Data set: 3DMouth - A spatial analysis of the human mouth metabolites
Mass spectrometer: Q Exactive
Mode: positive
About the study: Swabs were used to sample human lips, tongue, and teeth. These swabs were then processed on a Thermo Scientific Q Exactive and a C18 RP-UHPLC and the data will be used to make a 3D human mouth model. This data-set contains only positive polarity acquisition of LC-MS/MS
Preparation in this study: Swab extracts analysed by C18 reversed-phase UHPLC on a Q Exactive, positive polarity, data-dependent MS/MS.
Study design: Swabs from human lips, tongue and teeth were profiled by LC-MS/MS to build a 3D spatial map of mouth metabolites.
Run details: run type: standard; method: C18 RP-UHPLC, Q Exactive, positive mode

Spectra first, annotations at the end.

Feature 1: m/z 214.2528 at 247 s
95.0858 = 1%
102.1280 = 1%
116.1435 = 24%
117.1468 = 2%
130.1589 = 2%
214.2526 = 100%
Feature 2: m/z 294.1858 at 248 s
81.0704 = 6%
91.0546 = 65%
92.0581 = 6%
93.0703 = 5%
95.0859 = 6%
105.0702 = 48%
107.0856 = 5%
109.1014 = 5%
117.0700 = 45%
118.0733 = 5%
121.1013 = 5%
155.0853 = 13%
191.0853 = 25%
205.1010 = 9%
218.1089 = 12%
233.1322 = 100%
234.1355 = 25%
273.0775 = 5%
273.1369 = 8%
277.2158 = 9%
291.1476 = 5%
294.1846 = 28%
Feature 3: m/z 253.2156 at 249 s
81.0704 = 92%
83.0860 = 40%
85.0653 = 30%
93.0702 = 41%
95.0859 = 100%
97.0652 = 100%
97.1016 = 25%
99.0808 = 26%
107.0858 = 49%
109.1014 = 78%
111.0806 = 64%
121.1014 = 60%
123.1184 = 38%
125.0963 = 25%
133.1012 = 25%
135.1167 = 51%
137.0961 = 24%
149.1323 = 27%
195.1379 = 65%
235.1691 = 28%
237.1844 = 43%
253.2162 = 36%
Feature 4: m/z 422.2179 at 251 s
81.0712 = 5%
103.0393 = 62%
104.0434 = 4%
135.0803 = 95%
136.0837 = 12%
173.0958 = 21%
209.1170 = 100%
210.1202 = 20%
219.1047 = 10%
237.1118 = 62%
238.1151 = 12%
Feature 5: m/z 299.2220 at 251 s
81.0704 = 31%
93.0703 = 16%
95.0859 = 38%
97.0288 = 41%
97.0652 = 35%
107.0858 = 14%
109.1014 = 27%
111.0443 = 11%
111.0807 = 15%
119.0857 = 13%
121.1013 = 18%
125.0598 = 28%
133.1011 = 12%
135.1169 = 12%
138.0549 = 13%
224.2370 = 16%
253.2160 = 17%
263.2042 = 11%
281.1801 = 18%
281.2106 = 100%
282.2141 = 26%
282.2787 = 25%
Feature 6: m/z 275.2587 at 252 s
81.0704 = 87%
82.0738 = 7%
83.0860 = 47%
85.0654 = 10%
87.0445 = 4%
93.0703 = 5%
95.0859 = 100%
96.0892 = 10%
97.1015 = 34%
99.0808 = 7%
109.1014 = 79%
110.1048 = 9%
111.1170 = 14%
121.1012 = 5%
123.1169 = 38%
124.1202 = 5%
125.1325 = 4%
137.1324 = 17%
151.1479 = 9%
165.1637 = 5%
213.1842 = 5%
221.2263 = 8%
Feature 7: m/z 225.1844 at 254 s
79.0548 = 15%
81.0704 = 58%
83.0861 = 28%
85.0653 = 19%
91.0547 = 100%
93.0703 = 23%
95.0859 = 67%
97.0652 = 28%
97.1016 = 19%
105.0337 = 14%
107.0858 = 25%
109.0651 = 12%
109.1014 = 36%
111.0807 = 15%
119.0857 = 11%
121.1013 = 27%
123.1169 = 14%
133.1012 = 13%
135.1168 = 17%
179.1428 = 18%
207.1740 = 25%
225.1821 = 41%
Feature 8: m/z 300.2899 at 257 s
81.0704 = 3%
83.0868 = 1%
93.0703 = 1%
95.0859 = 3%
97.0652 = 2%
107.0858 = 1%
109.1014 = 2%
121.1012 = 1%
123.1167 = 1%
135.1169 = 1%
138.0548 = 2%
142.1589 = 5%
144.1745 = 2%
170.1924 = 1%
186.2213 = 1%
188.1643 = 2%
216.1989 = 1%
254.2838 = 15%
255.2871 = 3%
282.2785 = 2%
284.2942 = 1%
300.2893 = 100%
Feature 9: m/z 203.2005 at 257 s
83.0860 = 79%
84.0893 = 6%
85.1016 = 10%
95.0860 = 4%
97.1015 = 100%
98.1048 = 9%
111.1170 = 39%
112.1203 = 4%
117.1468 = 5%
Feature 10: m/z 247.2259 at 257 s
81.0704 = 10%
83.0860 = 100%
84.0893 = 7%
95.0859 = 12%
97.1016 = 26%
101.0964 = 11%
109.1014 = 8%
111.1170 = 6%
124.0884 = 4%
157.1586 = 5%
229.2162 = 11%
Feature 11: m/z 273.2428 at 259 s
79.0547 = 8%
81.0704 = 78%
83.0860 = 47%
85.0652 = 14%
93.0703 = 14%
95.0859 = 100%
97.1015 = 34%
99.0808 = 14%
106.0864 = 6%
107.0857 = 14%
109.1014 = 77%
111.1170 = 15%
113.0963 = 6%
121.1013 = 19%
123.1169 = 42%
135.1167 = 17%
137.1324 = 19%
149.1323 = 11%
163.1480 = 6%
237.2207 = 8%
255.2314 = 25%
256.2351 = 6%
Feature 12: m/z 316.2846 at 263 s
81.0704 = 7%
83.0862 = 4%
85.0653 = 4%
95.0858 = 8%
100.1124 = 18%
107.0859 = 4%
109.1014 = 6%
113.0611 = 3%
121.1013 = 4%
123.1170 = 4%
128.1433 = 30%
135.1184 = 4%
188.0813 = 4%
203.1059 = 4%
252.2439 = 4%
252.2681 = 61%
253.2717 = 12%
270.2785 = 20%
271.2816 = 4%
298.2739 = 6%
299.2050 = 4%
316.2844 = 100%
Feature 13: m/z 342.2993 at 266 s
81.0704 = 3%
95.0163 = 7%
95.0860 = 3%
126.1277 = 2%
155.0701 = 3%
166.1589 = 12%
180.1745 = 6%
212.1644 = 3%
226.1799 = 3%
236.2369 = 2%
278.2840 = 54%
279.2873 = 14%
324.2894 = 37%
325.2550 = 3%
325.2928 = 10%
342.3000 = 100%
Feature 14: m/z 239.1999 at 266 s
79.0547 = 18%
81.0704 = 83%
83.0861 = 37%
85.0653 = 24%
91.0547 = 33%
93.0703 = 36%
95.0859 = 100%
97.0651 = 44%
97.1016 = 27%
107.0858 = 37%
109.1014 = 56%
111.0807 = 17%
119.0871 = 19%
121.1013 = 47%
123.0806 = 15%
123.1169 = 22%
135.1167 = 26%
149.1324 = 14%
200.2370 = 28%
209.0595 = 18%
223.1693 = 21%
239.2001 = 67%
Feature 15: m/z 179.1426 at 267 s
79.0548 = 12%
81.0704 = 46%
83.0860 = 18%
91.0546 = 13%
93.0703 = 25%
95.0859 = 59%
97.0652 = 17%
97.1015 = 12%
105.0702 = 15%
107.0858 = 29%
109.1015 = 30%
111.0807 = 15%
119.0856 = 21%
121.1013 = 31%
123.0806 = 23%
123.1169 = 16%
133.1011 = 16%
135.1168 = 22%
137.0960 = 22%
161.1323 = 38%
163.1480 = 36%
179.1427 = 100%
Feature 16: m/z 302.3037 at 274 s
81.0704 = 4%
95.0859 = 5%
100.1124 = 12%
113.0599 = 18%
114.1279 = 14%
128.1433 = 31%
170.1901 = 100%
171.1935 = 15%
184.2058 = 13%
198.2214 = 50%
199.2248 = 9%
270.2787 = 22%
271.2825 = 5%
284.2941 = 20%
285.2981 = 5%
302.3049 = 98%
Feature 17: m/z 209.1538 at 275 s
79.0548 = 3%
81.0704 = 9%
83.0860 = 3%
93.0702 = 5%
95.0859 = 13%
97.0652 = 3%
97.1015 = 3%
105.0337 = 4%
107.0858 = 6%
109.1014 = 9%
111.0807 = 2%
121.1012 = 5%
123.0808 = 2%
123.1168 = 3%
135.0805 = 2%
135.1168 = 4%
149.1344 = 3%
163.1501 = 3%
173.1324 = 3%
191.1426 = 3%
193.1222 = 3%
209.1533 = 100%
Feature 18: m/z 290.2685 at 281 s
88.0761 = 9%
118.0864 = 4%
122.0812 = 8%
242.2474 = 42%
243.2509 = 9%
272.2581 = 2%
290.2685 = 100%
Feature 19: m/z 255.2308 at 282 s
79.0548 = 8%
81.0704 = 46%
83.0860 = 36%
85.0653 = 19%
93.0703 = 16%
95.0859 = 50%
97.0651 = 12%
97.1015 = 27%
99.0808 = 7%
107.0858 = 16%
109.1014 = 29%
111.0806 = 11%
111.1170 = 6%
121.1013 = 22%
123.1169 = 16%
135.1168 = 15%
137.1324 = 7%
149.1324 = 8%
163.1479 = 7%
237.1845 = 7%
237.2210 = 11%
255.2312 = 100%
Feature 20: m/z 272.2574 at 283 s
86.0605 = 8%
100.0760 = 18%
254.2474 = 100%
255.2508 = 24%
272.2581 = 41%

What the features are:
1 (214.2528): Ion formula probably C14H32N+. Likely class: Organonitrogen compounds.
Peaks: 102.1280 C6H16N+; 116.1435 C7H18N+ (C7H14 lost); 130.1589 C8H20N+ (C6H12 lost); 214.2526 C14H32N+ precursor
2 (294.1858): The ion is C20H24NO+.
Peaks: 81.0704 C6H9+; 91.0546 C7H7+; 93.0703 C7H9+; 95.0859 C7H11+; 105.0702 C8H9+; 107.0856 C8H11+; 109.1014 C8H13+; 117.0700 C9H9+; 121.1013 C9H13+; 155.0853 C12H11+; 191.0853 C15H11+; 205.1010 C16H13+ (C4H11NO lost); 218.1089 C17H14+•; 233.1322 C18H17+ (C2H7NO lost); 294.1846 C20H24NO+ precursor
3 (253.2156): The ion is C16H29O2+. Likely class: Fatty Acyls. May be an in-source fragment of 5.
Peaks: 81.0704 C6H9+; 83.0860 C6H11+; 85.0653 C5H9O+; 93.0702 C7H9+; 95.0859 C7H11+; 97.0652 C6H9O+; 97.1016 C7H13+; 99.0808 C6H11O+; 107.0858 C8H11+; 109.1014 C8H13+; 111.0806 C7H11O+; 121.1014 C9H13+; 125.0963 C8H13O+; 133.1012 C10H13+; 135.1167 C10H15+; 137.0961 C9H13O+; 149.1323 C11H17+; 195.1379 C12H19O2+ (C4H10 lost); 237.1844 C15H25O2+ (CH4 lost); 253.2162 C16H29O2+ precursor
4 (422.2179): Level 3: related to the [M+NH4]+ ion of Bisphenol A (2,3-dihydroxypropyl) glycidyl ether, CC(C)(c1ccc(OCC(O)CO)cc1)c1ccc(OCC2CO2)cc1, with +CH2O2 (+46.0055 Da). (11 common, 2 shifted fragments) Formula C22H28O7, [M+NH4]+. The formula is firmer than the structure.
Peaks: 135.0803 C9H11O+; 173.0958 C12H13O+; 209.1170 C12H17O3+; 237.1118 C13H17O4+
5 (299.2220): The ion is C17H31O4+. Confidence 1.00.
Peaks: 81.0704 C6H9+; 93.0703 C7H9+; 95.0859 C7H11+; 97.0288 C5H5O2+; 97.0652 C6H9O+; 107.0858 C8H11+; 109.1014 C8H13+; 111.0443 C6H7O2+; 111.0807 C7H11O+; 119.0857 C9H11+; 121.1013 C9H13+; 125.0598 C7H9O2+; 133.1011 C10H13+; 135.1169 C10H15+; 253.2160 C16H29O2+ (CH2O2 lost); 281.2106 C17H29O3+ (H2O lost)
6 (275.2587): C16H35O3+; most likely C16H34O3 as [M+H]+. No structure assigned. Confidence 0.91.
Peaks: 81.0704 C6H9+; 83.0860 C6H11+; 85.0654 C5H9O+; 87.0445 C4H7O2+; 93.0703 C7H9+; 95.0859 C7H11+; 97.1015 C7H13+; 99.0808 C6H11O+; 109.1014 C8H13+; 111.1170 C8H15+; 121.1012 C9H13+; 125.1325 C9H17+; 137.1324 C10H17+; 151.1479 C11H19+; 221.2263 C16H29+ (3 H2O lost)
7 (225.1844): The ion is C14H25O2+.
Peaks: 79.0548 C6H7+; 81.0704 C6H9+; 83.0861 C6H11+; 85.0653 C5H9O+; 91.0547 C7H7+; 93.0703 C7H9+; 95.0859 C7H11+; 97.0652 C6H9O+; 97.1016 C7H13+; 107.0858 C8H11+; 109.0651 C7H9O+; 109.1014 C8H13+; 111.0807 C7H11O+; 119.0857 C9H11+; 121.1013 C9H13+; 135.1168 C10H15+ (C4H10O2 lost); 179.1428 C12H19O+ (C2H6O lost); 207.1740 C14H23O+ (H2O lost)
8 (300.2899): C18H38NO2+; most likely C18H37NO2 as [M+H]+. No structure assigned. Confidence 0.84.
Peaks: 81.0704 C6H9+; 93.0703 C7H9+; 95.0859 C7H11+; 97.0652 C6H9O+; 107.0858 C8H11+; 109.1014 C8H13+; 121.1012 C9H13+; 135.1169 C10H15+; 142.1589 C9H20N+; 144.1745 C9H22N+; 186.2213 C12H28N+; 188.1643 C10H22NO2+; 254.2838 C17H36N+ (CH2O2 lost); 282.2785 C18H36NO+ (H2O lost); 300.2893 C18H38NO2+ precursor
Structure candidates for C18H37NO2 [M+H]+, most likely first: CCCCCCCCCCCCNC(C(=O)O)C(C)CC, p=0.29; 2-(octylamino)decanoic acid, CCCCCCCCNC(CCCCCCCC)C(=O)O, p=0.06; 6-(dodecylamino)hexanoic acid, CCCCCCCCCCCCNCCCCCC(=O)O, p=0.03; not listed, p=0.62
9 (203.2005): C12H27O2+; most likely C12H26O2 as [M+H]+. No structure assigned. Likely class: Fatty Acyls. Confidence 0.97.
Peaks: 83.0860 C6H11+; 85.1016 C6H13+; 95.0860 C7H11+; 97.1015 C7H13+; 111.1170 C8H15+ (C4H12O2 lost)
Structure candidates for C12H26O2 [M+H]+, most likely first: 1,12-Dodecanediol, OCCCCCCCCCCCCO, p=0.09; 10-methylundecane-1,2-diol, CC(C)CCCCCCCC(O)CO, p=0.03; not listed, p=0.88
10 (247.2259): C14H31O3+; most likely C14H30O3 as [M+H]+. No structure assigned.
Peaks: 81.0704 C6H9+; 83.0860 C6H11+; 95.0859 C7H11+; 97.1016 C7H13+; 101.0964 C6H13O+; 109.1014 C8H13+; 111.1170 C8H15+; 157.1586 C10H21O+ (C4H10O2 lost); 229.2162 C14H29O2+ (H2O lost)
11 (273.2428): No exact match. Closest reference: FA 16:1 ([M+H]+ 255.2319), shifted by +18.0106 (+H2O). (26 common, 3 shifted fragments) Ion formula C16H33O3+. The formula is firmer than the structure.
Peaks: 79.0547 C6H7+; 81.0704 C6H9+; 83.0860 C6H11+; 85.0652 C5H9O+; 93.0703 C7H9+; 95.0859 C7H11+; 97.1015 C7H13+; 99.0808 C6H11O+; 107.0857 C8H11+; 109.1014 C8H13+; 111.1170 C8H15+; 113.0963 C7H13O+; 121.1013 C9H13+; 135.1167 C10H15+; 137.1324 C10H17+; 149.1323 C11H17+; 255.2314 C16H31O2+ (H2O lost)
12 (316.2846): C18H38NO3+; most likely C18H37NO3 as [M+H]+. No structure assigned.
Peaks: 81.0704 C6H9+; 83.0862 C6H11+; 85.0653 C5H9O+; 95.0858 C7H11+; 100.1124 C6H14N+; 107.0859 C8H11+; 109.1014 C8H13+; 121.1013 C9H13+; 128.1433 C8H18N+; 252.2681 C17H34N+ (CH2O2 + H2O lost); 270.2785 C17H36NO+ (CH2O2 lost); 298.2739 C18H36NO2+ (H2O lost); 316.2844 C18H38NO3+ precursor
Structure candidates for C18H37NO3 [M+H]+, most likely first: CCCCCCCCCCCCCCNC(C(=O)O)C(C)O, p=0.22; not listed, p=0.78
13 (342.2993): C20H40NO3+; most likely C20H39NO3 as [M+H]+. No structure assigned.
Peaks: 81.0704 C6H9+; 95.0860 C7H11+; 126.1277 C8H16N+; 155.0701 C8H11O3+; 166.1589 C11H20N+; 180.1745 C12H22N+; 212.1644 C12H22NO2+; 226.1799 C13H24NO2+; 236.2369 C16H30N+; 278.2840 C19H36N+ (CH2O2 + H2O lost); 324.2894 C20H38NO2+ (H2O lost); 342.3000 C20H40NO3+ precursor
14 (239.1999): The ion is C15H27O2+.
Peaks: 79.0547 C6H7+; 81.0704 C6H9+; 83.0861 C6H11+; 85.0653 C5H9O+; 91.0547 C7H7+; 93.0703 C7H9+; 95.0859 C7H11+; 97.0651 C6H9O+; 97.1016 C7H13+; 107.0858 C8H11+; 109.1014 C8H13+; 111.0807 C7H11O+; 121.1013 C9H13+; 123.0806 C8H11O+; 135.1167 C10H15+; 149.1324 C11H17+ (C4H10O2 lost); 223.1693 C14H23O2+ (CH4 lost); 239.2001 C15H27O2+ precursor
15 (179.1426): C12H19O+; most likely C12H18O as [M+H]+. No structure assigned.
Peaks: 79.0548 C6H7+; 81.0704 C6H9+ (C6H10O lost); 83.0860 C6H11+ (C6H8O lost); 91.0546 C7H7+ (C5H12O lost); 93.0703 C7H9+ (C5H10O lost); 95.0859 C7H11+ (C5H8O lost); 97.0652 C6H9O+ (C6H10 lost); 97.1015 C7H13+ (C5H6O lost); 105.0702 C8H9+ (C4H10O lost); 107.0858 C8H11+ (C4H8O lost); 109.1015 C8H13+ (C4H6O lost); 111.0807 C7H11O+ (C5H8 lost); 119.0856 C9H11+ (C3H8O lost); 121.1013 C9H13+ (C3H6O lost); 123.0806 C8H11O+ (C4H8 lost); 133.1011 C10H13+ (C2H6O lost); 135.1168 C10H15+ (C2H4O lost); 137.0960 C9H13O+ (C3H6 lost); 161.1323 C12H17+ (H2O lost); 179.1427 C12H19O+ precursor
16 (302.3037): The ion is C18H40NO2+. Confidence 0.98.
Peaks: 81.0704 C6H9+; 95.0859 C7H11+; 100.1124 C6H14N+; 114.1279 C7H16N+; 128.1433 C8H18N+; 170.1901 C11H24N+; 184.2058 C12H26N+; 198.2214 C13H28N+; 270.2787 C17H36NO+ (CH4O lost); 302.3049 C18H40NO2+ precursor
17 (209.1538): The ion is C13H21O2+.
Peaks: 79.0548 C6H7+; 81.0704 C6H9+; 83.0860 C6H11+; 93.0702 C7H9+; 95.0859 C7H11+; 97.0652 C6H9O+; 97.1015 C7H13+; 105.0337 C7H5O+; 107.0858 C8H11+; 109.1014 C8H13+; 111.0807 C7H11O+ (C6H10O lost); 121.1012 C9H13+ (C4H8O2 lost); 123.0808 C8H11O+ (C5H10O lost); 135.0805 C9H11O+ (C4H10O lost); 135.1168 C10H15+ (C3H6O2 lost); 173.1324 C13H17+ (2 H2O lost); 191.1426 C13H19O+ (H2O lost); 193.1222 C12H17O2+ (CH4 lost); 209.1533 C13H21O2+ precursor
18 (290.2685): C16H36NO3+; most likely C16H35NO3 as [M+H]+. No structure assigned. Likely class: Organonitrogen compounds.
Peaks: 88.0761 C4H10NO+; 118.0864 C5H12NO2+; 122.0812 C4H12NO3+; 242.2474 C15H32NO+ (CH4O2 lost); 272.2581 C16H34NO2+ (H2O lost); 290.2685 C16H36NO3+ precursor
Structure candidates for C16H35NO3 [M+H]+, most likely first: N,N-bis(2-hydroxyethyl)dodecan-1-amine oxide, CCCCCCCCCCCC[N+]([O-])(CCO)CCO, p=0.46; not listed, p=0.54
19 (255.2308): The ion is C16H31O2+. Confidence 1.00.
Peaks: 79.0548 C6H7+; 81.0704 C6H9+; 83.0860 C6H11+; 85.0653 C5H9O+; 93.0703 C7H9+; 95.0859 C7H11+; 97.0651 C6H9O+; 97.1015 C7H13+; 99.0808 C6H11O+; 107.0858 C8H11+; 109.1014 C8H13+; 111.0806 C7H11O+; 111.1170 C8H15+; 121.1013 C9H13+; 135.1168 C10H15+; 137.1324 C10H17+; 237.2210 C16H29O+ (H2O lost); 255.2312 C16H31O2+ precursor
20 (272.2574): C16H34NO2+; most likely C16H33NO2 as [M+H]+. No structure assigned.
Peaks: 86.0605 C4H8NO+; 100.0760 C5H10NO+; 254.2474 C16H32NO+ (H2O lost); 272.2581 C16H34NO2+ precursor
Structure candidates for C16H33NO2 [M+H]+, most likely first: CCCCCCCCCCCCN1CCOC(O)C1 (in silico), p=0.11; not listed, p=0.89
